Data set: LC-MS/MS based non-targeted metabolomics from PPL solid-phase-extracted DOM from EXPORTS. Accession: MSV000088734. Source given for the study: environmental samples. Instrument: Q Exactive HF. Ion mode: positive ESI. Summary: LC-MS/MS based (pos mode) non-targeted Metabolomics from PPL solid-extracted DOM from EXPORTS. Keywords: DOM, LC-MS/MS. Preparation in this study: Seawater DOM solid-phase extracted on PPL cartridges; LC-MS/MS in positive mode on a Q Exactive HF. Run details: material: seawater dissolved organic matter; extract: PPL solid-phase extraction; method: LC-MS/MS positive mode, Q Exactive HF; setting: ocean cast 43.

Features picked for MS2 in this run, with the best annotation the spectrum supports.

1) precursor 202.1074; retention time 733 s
73.029 = 999 "C3H5O2+ (C6H11NO2 lost)", 84.081 = 36, 130.086 = 516 "C6H12NO2+ (C3H4O2 lost)", 156.102 = 26, 161.083 = 23, 202.107 = 509 "precursor"
ID: Ion formula C9H16NO4+; adduct and structure open. Class: Carboxylic acids and derivatives. (p = 0.99)

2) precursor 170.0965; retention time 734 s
61.008 = 8, 90.072 = 10, 92.050 = 103 "C6H6N+ (C6H6 lost)", 93.058 = 104 "C6H7N+•", 101.944 = 8, 102.006 = 8, 103.872 = 8, 114.128 = 40
153.069 = 12, 170.096 = 999 "precursor"
ID: Ion formula C12H12N+; adduct and structure open. Class: Benzene and substituted derivatives. (p = 1.00)

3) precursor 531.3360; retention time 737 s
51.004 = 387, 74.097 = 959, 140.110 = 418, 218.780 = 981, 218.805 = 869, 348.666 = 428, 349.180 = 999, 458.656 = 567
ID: Not annotated.

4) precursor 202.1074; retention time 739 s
73.029 = 999 "C3H5O2+ (C6H11NO2 lost)", 84.081 = 28, 130.086 = 488 "C6H12NO2+ (C3H4O2 lost)", 156.102 = 23, 202.107 = 467 "precursor"
ID: Ion formula C9H16NO4+; adduct and structure open. Class: Carboxylic acids and derivatives. (p = 0.99)

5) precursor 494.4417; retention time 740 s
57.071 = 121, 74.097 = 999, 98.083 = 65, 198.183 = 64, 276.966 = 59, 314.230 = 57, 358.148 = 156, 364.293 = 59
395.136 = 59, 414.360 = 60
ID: Unknown.

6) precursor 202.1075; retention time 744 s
73.029 = 999 "C3H5O2+ (C6H11NO2 lost)", 84.081 = 33, 130.086 = 470 "C6H12NO2+ (C3H4O2 lost)", 156.102 = 21, 161.082 = 26, 202.107 = 440 "precursor"
ID: Ion formula C9H16NO4+; adduct and structure open. Class: Carboxylic acids and derivatives. (p = 0.99)

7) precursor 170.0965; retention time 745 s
57.045 = 13, 92.050 = 130 "C6H6N+ (C6H6 lost)", 93.058 = 140 "C6H7N+•", 114.128 = 48, 153.070 = 19 "C12H9+ (NH3 lost)", 156.891 = 9, 170.096 = 999 "precursor"
ID: Ion formula C12H12N+; adduct and structure open. Class: Benzene and substituted derivatives. (p = 1.00)

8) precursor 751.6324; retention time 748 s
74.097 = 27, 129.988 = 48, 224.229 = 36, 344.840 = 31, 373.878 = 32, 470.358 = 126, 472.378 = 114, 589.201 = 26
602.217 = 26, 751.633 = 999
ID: No annotation.

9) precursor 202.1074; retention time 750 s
73.029 = 999 "C3H5O2+ (C6H11NO2 lost)", 84.081 = 24, 130.086 = 483 "C6H12NO2+ (C3H4O2 lost)", 156.102 = 22, 202.107 = 434 "precursor"
ID: Ion formula C9H16NO4+; adduct and structure open. Class: Carboxylic acids and derivatives. (p = 0.99)

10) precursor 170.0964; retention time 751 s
92.050 = 125 "C6H6N+ (C6H6 lost)", 93.058 = 113 "C6H7N+•", 114.128 = 41, 153.070 = 13 "C12H9+ (NH3 lost)", 170.096 = 999 "precursor"
ID: Ion formula C12H12N+; adduct and structure open. Class: Benzene and substituted derivatives. (p = 1.00)

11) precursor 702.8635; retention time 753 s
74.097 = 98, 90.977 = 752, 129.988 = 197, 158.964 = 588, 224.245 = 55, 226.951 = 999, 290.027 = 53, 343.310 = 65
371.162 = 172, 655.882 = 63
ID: Unknown.

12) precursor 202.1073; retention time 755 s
58.066 = 10, 73.029 = 999 "C3H5O2+ (C6H11NO2 lost)", 84.081 = 38, 130.086 = 441 "C6H12NO2+ (C3H4O2 lost)", 156.102 = 33, 202.107 = 427 "precursor"
ID: Ion formula C9H16NO4+; adduct and structure open. Class: Carboxylic acids and derivatives. (p = 0.99)

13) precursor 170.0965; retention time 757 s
92.050 = 138 "C6H6N+ (C6H6 lost)", 93.058 = 109 "C6H7N+•", 114.127 = 40, 170.096 = 999 "precursor"
ID: Ion formula C12H12N+; adduct and structure open. Class: Benzene and substituted derivatives. (p = 1.00)

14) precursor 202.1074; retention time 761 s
73.029 = 999 "C3H5O2+ (C6H11NO2 lost)", 84.081 = 34, 130.086 = 448 "C6H12NO2+ (C3H4O2 lost)", 156.102 = 28, 161.083 = 16, 202.107 = 485 "precursor"
ID: Ion formula C9H16NO4+; adduct and structure open. Class: Carboxylic acids and derivatives. (p = 0.99)

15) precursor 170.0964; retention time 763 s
57.045 = 11, 92.050 = 116 "C6H6N+ (C6H6 lost)", 93.058 = 121 "C6H7N+•", 114.128 = 36, 115.905 = 9, 151.070 = 8, 153.070 = 18 "C12H9+ (NH3 lost)", 170.096 = 999 "precursor"
ID: Ion formula C12H12N+; adduct and structure open. Class: Benzene and substituted derivatives. (p = 1.00)

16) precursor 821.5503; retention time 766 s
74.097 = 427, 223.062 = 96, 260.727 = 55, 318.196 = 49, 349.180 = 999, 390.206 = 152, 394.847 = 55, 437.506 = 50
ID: Unassigned.

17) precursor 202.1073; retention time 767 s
73.029 = 999 "C3H5O2+ (C6H11NO2 lost)", 84.081 = 31, 130.086 = 512 "C6H12NO2+ (C3H4O2 lost)", 156.102 = 23, 202.107 = 484 "precursor"
ID: Ion formula C9H16NO4+; adduct and structure open. Class: Carboxylic acids and derivatives. (p = 0.99)

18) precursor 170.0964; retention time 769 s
73.085 = 11, 92.050 = 144 "C6H6N+ (C6H6 lost)", 93.058 = 125 "C6H7N+•", 114.128 = 40, 153.070 = 10 "C12H9+ (NH3 lost)", 170.096 = 999 "precursor"
ID: Ion formula C12H12N+; adduct and structure open. Class: Benzene and substituted derivatives. (p = 1.00)

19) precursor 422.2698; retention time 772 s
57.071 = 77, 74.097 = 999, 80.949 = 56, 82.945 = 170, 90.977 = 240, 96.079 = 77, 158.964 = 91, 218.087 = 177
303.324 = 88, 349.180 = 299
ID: No annotation.

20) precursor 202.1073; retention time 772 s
58.066 = 11, 73.029 = 999 "C3H5O2+ (C6H11NO2 lost)", 84.081 = 24, 130.086 = 479 "C6H12NO2+ (C3H4O2 lost)", 156.102 = 23, 161.082 = 19, 202.107 = 462 "precursor"
ID: Ion formula C9H16NO4+; adduct and structure open. Class: Carboxylic acids and derivatives. (p = 0.99)

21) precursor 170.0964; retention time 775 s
57.046 = 11, 92.050 = 100 "C6H6N+ (C6H6 lost)", 93.058 = 109 "C6H7N+•", 114.128 = 35, 143.086 = 10 "C11H11+ (HCN lost)", 155.073 = 10, 160.837 = 8, 166.840 = 8
170.096 = 999 "precursor"
ID: Ion formula C12H12N+; adduct and structure open. Class: Benzene and substituted derivatives. (p = 1.00)

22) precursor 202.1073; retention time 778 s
73.029 = 999 "C3H5O2+ (C6H11NO2 lost)", 84.081 = 32, 130.086 = 506 "C6H12NO2+ (C3H4O2 lost)", 156.102 = 24, 202.107 = 480 "precursor"
ID: Ion formula C9H16NO4+; adduct and structure open. Class: Carboxylic acids and derivatives. (p = 0.99)

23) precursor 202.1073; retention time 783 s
58.066 = 11, 73.029 = 999 "C3H5O2+ (C6H11NO2 lost)", 84.081 = 20, 130.086 = 472 "C6H12NO2+ (C3H4O2 lost)", 156.102 = 27, 202.107 = 451 "precursor"
ID: Ion formula C9H16NO4+; adduct and structure open. Class: Carboxylic acids and derivatives. (p = 0.99)

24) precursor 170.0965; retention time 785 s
64.976 = 8, 92.050 = 115 "C6H6N+ (C6H6 lost)", 93.058 = 118 "C6H7N+•", 114.127 = 40, 144.926 = 9, 153.070 = 10 "C12H9+ (NH3 lost)", 170.096 = 999 "precursor"
ID: Ion formula C12H12N+; adduct and structure open. Class: Benzene and substituted derivatives. (p = 1.00)

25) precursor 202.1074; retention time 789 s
73.029 = 999 "C3H5O2+ (C6H11NO2 lost)", 84.081 = 32, 130.086 = 458 "C6H12NO2+ (C3H4O2 lost)", 156.102 = 22, 202.107 = 453 "precursor"
ID: Ion formula C9H16NO4+; adduct and structure open. Class: Carboxylic acids and derivatives. (p = 0.99)

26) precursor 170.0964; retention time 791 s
57.045 = 8, 69.011 = 8, 92.050 = 118 "C6H6N+ (C6H6 lost)", 93.058 = 121 "C6H7N+•", 114.128 = 31, 126.117 = 9, 153.070 = 11 "C12H9+ (NH3 lost)", 170.096 = 999 "precursor"
ID: Ion formula C12H12N+; adduct and structure open. Class: Benzene and substituted derivatives. (p = 1.00)

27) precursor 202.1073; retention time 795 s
73.029 = 999 "C3H5O2+ (C6H11NO2 lost)", 84.082 = 30, 130.086 = 465 "C6H12NO2+ (C3H4O2 lost)", 156.102 = 22, 202.107 = 462 "precursor"
ID: Ion formula C9H16NO4+; adduct and structure open. Class: Carboxylic acids and derivatives. (p = 0.99)

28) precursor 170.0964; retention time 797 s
92.050 = 119 "C6H6N+ (C6H6 lost)", 93.058 = 122 "C6H7N+•", 114.128 = 32, 137.916 = 8, 144.991 = 8, 160.846 = 8, 161.112 = 9, 170.096 = 999 "precursor"
ID: Ion formula C12H12N+; adduct and structure open. Class: Benzene and substituted derivatives. (p = 1.00)

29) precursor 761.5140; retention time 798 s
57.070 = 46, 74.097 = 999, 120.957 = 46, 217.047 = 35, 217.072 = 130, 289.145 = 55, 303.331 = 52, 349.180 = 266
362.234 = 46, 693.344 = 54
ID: Not annotated.

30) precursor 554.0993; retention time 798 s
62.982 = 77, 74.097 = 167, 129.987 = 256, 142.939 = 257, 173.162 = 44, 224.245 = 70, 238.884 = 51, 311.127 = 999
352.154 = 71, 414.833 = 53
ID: Unassigned.

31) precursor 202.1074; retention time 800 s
73.029 = 999 "C3H5O2+ (C6H11NO2 lost)", 84.082 = 31, 130.086 = 496 "C6H12NO2+ (C3H4O2 lost)", 156.102 = 25, 202.107 = 445 "precursor"
ID: Ion formula C9H16NO4+; adduct and structure open. Class: Carboxylic acids and derivatives. (p = 0.99)

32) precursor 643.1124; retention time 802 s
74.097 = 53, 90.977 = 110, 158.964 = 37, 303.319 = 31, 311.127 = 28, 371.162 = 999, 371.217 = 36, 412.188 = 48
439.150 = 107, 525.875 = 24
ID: No confident match or formula.

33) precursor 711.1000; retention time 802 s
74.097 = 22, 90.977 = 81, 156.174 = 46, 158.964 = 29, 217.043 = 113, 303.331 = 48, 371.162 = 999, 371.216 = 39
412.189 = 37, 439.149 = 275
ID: Unknown.

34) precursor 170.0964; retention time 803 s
92.050 = 117 "C6H6N+ (C6H6 lost)", 93.058 = 111 "C6H7N+•", 114.128 = 35, 170.096 = 999 "precursor"
ID: Ion formula C12H12N+; adduct and structure open. Class: Benzene and substituted derivatives. (p = 1.00)

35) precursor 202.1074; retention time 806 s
73.029 = 999 "C3H5O2+ (C6H11NO2 lost)", 84.081 = 28, 130.086 = 421 "C6H12NO2+ (C3H4O2 lost)", 156.102 = 18, 161.082 = 25, 202.107 = 423 "precursor"
ID: Ion formula C9H16NO4+; adduct and structure open. Class: Carboxylic acids and derivatives. (p = 0.99)

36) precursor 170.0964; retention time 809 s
87.911 = 8, 92.050 = 144 "C6H6N+ (C6H6 lost)", 93.058 = 109 "C6H7N+•", 114.128 = 36, 114.919 = 8, 153.070 = 20 "C12H9+ (NH3 lost)", 170.096 = 999 "precursor"
ID: Ion formula C12H12N+; adduct and structure open. Class: Benzene and substituted derivatives. (p = 1.00)

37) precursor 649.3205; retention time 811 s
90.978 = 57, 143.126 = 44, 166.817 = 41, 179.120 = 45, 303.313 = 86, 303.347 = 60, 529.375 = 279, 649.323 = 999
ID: No annotation.

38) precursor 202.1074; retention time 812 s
73.029 = 999 "C3H5O2+ (C6H11NO2 lost)", 84.081 = 31, 130.086 = 479 "C6H12NO2+ (C3H4O2 lost)", 156.102 = 30, 161.082 = 16, 202.107 = 468 "precursor"
ID: Ion formula C9H16NO4+; adduct and structure open. Class: Carboxylic acids and derivatives. (p = 0.99)
